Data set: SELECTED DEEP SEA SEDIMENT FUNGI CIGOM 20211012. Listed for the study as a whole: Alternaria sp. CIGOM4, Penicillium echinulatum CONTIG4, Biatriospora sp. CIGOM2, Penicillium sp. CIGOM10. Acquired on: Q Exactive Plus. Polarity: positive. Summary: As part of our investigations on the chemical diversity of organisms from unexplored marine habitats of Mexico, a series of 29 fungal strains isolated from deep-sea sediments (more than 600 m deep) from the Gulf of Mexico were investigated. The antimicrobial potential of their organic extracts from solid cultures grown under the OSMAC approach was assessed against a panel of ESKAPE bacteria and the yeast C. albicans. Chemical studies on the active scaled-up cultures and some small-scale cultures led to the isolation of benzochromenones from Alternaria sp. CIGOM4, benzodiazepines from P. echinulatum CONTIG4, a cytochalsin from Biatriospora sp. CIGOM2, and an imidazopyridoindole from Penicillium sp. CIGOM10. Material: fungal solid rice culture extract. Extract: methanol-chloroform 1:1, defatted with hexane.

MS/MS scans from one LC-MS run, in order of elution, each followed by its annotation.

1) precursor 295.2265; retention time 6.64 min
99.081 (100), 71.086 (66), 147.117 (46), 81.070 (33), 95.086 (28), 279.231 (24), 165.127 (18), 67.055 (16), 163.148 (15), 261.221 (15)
Fragments: 99.081 C6H11O+, 71.086 C5H11+. The ion is C18H31O3+.

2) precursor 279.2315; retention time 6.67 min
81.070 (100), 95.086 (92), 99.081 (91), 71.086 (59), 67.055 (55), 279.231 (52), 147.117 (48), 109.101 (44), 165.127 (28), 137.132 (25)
The ion is C18H31O2+. Possibly formed in the source.

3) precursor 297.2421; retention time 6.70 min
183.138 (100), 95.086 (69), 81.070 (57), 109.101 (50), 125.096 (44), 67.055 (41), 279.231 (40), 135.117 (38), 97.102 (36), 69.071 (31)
The ion is C18H33O3+.

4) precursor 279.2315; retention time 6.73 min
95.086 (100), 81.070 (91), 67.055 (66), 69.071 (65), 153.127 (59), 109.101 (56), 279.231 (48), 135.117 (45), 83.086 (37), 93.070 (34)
The ion is C18H31O2+. Class: Fatty Acyls.

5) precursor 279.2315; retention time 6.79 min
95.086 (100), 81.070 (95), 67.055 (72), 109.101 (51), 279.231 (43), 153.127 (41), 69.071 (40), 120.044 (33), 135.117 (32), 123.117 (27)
The ion is C18H31O2+. Class: Fatty Acyls.

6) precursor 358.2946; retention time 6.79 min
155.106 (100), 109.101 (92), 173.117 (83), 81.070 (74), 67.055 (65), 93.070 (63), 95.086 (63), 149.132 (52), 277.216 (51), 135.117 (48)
Main product ions: 173.117 C9H17O3+, 155.106 C9H15O2+, 109.101 C8H13+, 81.070 C6H9+. The ion is C20H40NO4+.

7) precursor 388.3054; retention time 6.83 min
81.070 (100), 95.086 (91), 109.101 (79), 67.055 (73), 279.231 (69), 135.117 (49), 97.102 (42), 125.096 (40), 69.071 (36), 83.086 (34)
The ion is C21H42NO5+.

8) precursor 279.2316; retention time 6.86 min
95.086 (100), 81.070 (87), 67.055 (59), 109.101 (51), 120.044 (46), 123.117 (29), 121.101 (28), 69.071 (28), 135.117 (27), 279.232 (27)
The ion is C18H31O2+. Class: Fatty Acyls.

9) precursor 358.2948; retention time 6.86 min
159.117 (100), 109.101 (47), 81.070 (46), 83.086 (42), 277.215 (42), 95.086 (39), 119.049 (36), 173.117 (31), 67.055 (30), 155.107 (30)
Main product ions: 159.117 C12H15+, 119.049 C8H7O+, 109.101 C8H13+, 95.086 C7H11+, 83.086 C6H11+, 81.070 C6H9+. The ion is C20H40NO4+.

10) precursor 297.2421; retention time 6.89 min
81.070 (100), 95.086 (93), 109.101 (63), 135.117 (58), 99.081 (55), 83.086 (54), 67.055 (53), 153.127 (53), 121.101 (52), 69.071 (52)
The ion is C18H33O3+.

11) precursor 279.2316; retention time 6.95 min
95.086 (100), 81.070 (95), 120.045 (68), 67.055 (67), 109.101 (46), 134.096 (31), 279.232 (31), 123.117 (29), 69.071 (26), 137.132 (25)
Main product ions: 95.086 C7H11+, 81.070 C6H9+. The ion is C18H31O2+.

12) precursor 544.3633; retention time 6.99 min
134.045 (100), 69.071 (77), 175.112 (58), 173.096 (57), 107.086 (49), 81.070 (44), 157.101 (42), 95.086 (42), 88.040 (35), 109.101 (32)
Ion C32H50NO6+, likely [M+H]+ of C32H49NO6; structure open.

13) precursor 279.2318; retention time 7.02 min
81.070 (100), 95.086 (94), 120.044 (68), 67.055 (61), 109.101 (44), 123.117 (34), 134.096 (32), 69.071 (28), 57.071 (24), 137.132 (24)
The ion is C18H31O2+. Class: Fatty Acyls.

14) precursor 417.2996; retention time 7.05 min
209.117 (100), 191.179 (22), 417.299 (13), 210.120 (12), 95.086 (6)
Best ion formula, uncertain: C26H41O4+.

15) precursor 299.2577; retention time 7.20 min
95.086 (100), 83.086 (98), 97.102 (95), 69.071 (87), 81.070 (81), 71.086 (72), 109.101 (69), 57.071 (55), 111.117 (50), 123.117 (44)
Fragment formulas: 97.102 C7H13+, 95.086 C7H11+, 83.086 C6H11+. The ion is C18H35O3+.

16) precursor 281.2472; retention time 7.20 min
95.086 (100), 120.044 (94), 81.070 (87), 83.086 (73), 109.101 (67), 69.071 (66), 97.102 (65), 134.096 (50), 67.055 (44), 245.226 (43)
Assigned ions: 95.086 C7H11+, 81.070 C6H9+. The ion is C18H33O2+.

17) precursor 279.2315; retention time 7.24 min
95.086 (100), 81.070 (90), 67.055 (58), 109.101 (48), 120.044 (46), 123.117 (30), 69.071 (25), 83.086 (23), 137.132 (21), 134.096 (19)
The ion is C18H31O2+. Class: Fatty Acyls.

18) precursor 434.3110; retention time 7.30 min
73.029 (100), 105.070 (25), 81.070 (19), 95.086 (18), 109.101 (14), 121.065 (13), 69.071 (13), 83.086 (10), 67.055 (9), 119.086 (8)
The ion is C22H44NO7+. This ion alone may not settle the call.

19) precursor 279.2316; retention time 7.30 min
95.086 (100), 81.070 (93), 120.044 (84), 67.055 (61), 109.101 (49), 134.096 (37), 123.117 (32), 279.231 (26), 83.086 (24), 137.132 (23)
The ion is C18H31O2+. Class: Fatty Acyls.

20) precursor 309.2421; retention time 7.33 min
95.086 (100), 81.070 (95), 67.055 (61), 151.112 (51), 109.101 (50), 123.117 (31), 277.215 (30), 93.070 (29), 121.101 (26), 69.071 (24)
Assigned ions: 151.112 C10H15O+, 123.117 C9H15+, 109.101 C8H13+, 95.086 C7H11+, 81.070 C6H9+, 67.055 C5H7+. The ion is C19H33O3+.

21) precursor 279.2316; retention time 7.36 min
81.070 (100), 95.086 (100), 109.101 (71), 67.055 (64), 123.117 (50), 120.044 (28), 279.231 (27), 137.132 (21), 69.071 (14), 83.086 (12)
Fragments: 137.132 C10H17+, 123.117 C9H15+, 109.101 C8H13+, 95.086 C7H11+, 81.070 C6H9+, 67.055 C5H7+. The ion is C18H31O2+. Class: Fatty Acyls.

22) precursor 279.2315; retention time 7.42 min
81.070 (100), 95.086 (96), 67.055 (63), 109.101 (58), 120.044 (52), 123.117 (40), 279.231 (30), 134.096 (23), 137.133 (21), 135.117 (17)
Assigned ions: 109.101 C8H13+, 95.086 C7H11+, 81.070 C6H9+, 67.055 C5H7+. The ion is C18H31O2+.

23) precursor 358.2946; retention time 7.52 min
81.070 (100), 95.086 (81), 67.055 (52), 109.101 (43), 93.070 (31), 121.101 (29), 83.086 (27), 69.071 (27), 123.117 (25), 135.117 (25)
Assigned ions: 109.101 C8H13+, 95.086 C7H11+, 81.070 C6H9+, 67.055 C5H7+. The ion is C20H40NO4+.

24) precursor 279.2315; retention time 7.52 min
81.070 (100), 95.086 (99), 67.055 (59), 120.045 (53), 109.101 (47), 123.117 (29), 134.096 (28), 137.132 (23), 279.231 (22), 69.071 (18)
The ion is C18H31O2+. Class: Fatty Acyls.

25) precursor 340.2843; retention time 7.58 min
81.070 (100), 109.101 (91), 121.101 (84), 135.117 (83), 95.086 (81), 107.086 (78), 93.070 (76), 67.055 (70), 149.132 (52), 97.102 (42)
Assigned ions: 109.101 C8H13+, 81.070 C6H9+. Ion C20H38NO3+, likely [M+NH4]+ of C20H34O3; structure open.

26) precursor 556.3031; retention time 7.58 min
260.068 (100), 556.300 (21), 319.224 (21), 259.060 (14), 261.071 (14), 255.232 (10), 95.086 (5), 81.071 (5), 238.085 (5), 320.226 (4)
Unknown.

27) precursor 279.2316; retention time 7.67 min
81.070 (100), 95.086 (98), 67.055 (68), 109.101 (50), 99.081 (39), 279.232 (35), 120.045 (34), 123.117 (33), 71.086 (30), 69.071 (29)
Fragment formulas: 109.101 C8H13+, 95.086 C7H11+, 81.070 C6H9+, 67.055 C5H7+. The ion is C18H31O2+. Class: Fatty Acyls.

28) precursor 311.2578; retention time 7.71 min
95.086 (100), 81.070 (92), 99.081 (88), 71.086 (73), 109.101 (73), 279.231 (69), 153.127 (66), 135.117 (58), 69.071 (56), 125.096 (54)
Fragment formulas: 95.086 C7H11+, 81.070 C6H9+. The ion is C19H35O3+. Class: Fatty Acyls.

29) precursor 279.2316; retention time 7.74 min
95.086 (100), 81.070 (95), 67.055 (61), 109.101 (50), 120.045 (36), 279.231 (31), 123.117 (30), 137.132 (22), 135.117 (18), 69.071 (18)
The ion is C18H31O2+. Class: Fatty Acyls.

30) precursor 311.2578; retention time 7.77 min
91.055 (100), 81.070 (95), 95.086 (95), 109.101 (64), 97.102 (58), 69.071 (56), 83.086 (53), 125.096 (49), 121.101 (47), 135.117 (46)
Fragments: 95.086 C7H11+, 91.055 C7H7+, 81.070 C6H9+. The ion is C19H35O3+.

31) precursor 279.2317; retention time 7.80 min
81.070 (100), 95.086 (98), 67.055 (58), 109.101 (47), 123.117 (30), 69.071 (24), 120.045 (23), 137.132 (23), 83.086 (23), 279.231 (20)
The ion is C18H31O2+.

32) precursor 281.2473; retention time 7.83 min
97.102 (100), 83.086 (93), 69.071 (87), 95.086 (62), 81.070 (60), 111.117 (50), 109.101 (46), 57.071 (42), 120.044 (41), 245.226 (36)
The ion is C18H33O2+. Class: Fatty Acyls.

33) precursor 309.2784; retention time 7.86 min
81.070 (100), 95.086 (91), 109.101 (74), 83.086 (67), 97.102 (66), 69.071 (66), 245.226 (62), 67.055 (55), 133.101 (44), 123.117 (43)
Main product ions: 109.101 C8H13+, 97.102 C7H13+, 95.086 C7H11+, 83.086 C6H11+, 81.070 C6H9+, 69.071 C5H9+. The ion is C20H37O2+. Class: Fatty Acyls.

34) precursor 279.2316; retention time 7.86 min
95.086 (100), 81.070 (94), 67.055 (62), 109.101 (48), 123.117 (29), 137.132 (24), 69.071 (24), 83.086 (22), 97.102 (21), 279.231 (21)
Peaks explained: 95.086 C7H11+, 81.070 C6H9+, 67.055 C5H7+. The ion is C18H31O2+. Class: Fatty Acyls.

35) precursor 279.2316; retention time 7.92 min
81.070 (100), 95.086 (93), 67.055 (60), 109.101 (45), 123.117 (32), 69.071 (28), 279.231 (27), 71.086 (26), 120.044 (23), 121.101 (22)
Peaks explained: 95.086 C7H11+, 81.070 C6H9+, 67.055 C5H7+. The ion is C18H31O2+.

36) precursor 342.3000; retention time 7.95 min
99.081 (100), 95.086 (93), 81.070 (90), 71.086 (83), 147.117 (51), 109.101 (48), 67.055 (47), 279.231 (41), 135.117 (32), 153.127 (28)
Fragments: 147.117 C11H15+, 109.101 C8H13+, 99.081 C6H11O+, 95.086 C7H11+, 81.070 C6H9+, 71.086 C5H11+. Ion C20H40NO3+, likely [M+NH4]+ of C20H36O3; structure open.

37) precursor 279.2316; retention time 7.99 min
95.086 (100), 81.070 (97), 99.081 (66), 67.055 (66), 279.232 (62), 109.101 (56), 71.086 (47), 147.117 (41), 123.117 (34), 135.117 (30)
The ion is C18H31O2+. Class: Fatty Acyls.

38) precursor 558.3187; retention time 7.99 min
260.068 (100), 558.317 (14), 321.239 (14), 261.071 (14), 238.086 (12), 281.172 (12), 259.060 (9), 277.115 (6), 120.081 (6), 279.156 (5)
Unassigned.
